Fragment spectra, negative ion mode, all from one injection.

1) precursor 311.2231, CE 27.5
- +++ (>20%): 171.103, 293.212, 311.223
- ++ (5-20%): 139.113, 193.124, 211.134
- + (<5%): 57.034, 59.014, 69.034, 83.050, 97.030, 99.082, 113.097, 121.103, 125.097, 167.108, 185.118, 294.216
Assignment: Composition C18H31O4-; not identified further. Class: Fatty Acyls. (p = 1.00).
Peak assignments: m/z 57.034 C3H5O- | m/z 59.014 C2H3O2- | m/z 69.034 C4H5O- | m/z 83.050 C5H7O- | m/z 97.030 C5H5O2- | m/z 99.082 C6H11O- | m/z 113.097 C7H13O- | m/z 121.103 C9H13- | m/z 125.097 C8H13O- | m/z 139.113 C9H15O- | m/z 167.108 C10H15O2- | m/z 171.103 C9H15O3- | m/z 185.118 C10H17O3- | m/z 193.124 C12H17O2- | m/z 211.134 C12H19O3- | m/z 293.212 C18H29O3- loss of H2O | m/z 311.223 C18H31O4- precursor

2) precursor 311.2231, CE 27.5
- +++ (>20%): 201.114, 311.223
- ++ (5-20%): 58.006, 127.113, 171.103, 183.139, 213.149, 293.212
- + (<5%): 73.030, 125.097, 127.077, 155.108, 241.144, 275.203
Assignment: Composition C18H31O4-; not identified further. Class: Fatty Acyls. (p = 1.00).
Peak assignments: m/z 73.030 C3H5O2- | m/z 125.097 C8H13O- | m/z 127.077 C7H11O2- | m/z 127.113 C8H15O- | m/z 155.108 C9H15O2- | m/z 171.103 C9H15O3- | m/z 183.139 C11H19O2- | m/z 201.114 C10H17O4- | m/z 213.149 C12H21O3- loss of C6H10O | m/z 241.144 C13H21O4- loss of C5H10 | m/z 275.203 C18H27O2- loss of 2 H2O | m/z 293.212 C18H29O3- loss of H2O | m/z 311.223 C18H31O4- precursor

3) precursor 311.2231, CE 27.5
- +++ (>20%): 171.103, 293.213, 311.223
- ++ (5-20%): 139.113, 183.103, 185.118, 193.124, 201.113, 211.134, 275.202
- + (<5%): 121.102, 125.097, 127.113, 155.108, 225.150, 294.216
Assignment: Composition C18H31O4-; not identified further. (p = 1.00).
Peak assignments: m/z 121.102 C9H13- | m/z 125.097 C8H13O- | m/z 127.113 C8H15O- | m/z 139.113 C9H15O- | m/z 155.108 C9H15O2- | m/z 171.103 C9H15O3- | m/z 183.103 C10H15O3- | m/z 185.118 C10H17O3- | m/z 193.124 C12H17O2- | m/z 201.113 C10H17O4- | m/z 211.134 C12H19O3- | m/z 225.150 C13H21O3- loss of C5H10O | m/z 275.202 C18H27O2- loss of 2 H2O | m/z 293.213 C18H29O3- loss of H2O | m/z 311.223 C18H31O4- precursor

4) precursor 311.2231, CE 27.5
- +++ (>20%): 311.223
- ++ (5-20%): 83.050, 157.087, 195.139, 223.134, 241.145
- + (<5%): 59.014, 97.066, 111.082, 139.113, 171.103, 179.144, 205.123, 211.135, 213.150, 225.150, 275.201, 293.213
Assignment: Composition C18H31O4-; not identified further. (p = 1.00).
Peak assignments: m/z 59.014 C2H3O2- | m/z 83.050 C5H7O- | m/z 97.066 C6H9O- | m/z 111.082 C7H11O- | m/z 139.113 C9H15O- | m/z 157.087 C8H13O3- | m/z 171.103 C9H15O3- | m/z 179.144 C12H19O- | m/z 195.139 C12H19O2- | m/z 211.135 C12H19O3- | m/z 213.150 C12H21O3- loss of C6H10O | m/z 223.134 C13H19O3- loss of C5H12O | m/z 225.150 C13H21O3- loss of C5H10O | m/z 241.145 C13H21O4- loss of C5H10 | m/z 293.213 C18H29O3- loss of H2O | m/z 311.223 C18H31O4- precursor

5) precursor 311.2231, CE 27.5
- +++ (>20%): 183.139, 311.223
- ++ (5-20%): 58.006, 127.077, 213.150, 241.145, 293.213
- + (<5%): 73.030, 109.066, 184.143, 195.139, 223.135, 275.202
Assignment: Composition C18H31O4-; not identified further. (p = 1.00).
Peak assignments: m/z 73.030 C3H5O2- | m/z 109.066 C7H9O- | m/z 127.077 C7H11O2- | m/z 183.139 C11H19O2- | m/z 195.139 C12H19O2- | m/z 213.150 C12H21O3- loss of C6H10O | m/z 223.135 C13H19O3- loss of C5H12O | m/z 241.145 C13H21O4- loss of C5H10 | m/z 275.202 C18H27O2- loss of 2 H2O | m/z 293.213 C18H29O3- loss of H2O | m/z 311.223 C18H31O4- precursor

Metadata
Study organism: Clematis chinensis
Instrument: Q Exactive
Study: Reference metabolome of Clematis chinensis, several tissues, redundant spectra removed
